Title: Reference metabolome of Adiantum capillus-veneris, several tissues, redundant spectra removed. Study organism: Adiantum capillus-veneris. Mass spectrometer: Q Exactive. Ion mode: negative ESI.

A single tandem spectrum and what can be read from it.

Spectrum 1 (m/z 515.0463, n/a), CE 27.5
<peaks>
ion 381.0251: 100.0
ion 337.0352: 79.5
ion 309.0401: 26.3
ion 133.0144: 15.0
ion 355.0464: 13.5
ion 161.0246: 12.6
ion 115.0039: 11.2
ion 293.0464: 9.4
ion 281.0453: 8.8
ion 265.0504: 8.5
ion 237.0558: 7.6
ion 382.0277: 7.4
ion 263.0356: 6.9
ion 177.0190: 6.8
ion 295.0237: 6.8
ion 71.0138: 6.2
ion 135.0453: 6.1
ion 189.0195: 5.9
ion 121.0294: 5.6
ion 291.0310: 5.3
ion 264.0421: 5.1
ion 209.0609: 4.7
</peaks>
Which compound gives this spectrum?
C23H15O14-; most likely C23H16O14 as [M-H]-. No structure assigned. (p = 0.99).
Peaks: 355.0464: C18H11O8- | 293.0464: C17H9O5- | 281.0453: C16H9O5- | 265.0504: C16H9O4- | 237.0558: C15H9O3- | 209.0609: C14H9O2- | 177.0190: C9H5O4- | 161.0246: C9H5O3- | 135.0453: C8H7O2- | 133.0144: C4H5O5- | 121.0294: C7H5O2- | 115.0039: C4H3O4- | 71.0138: C3H3O2-
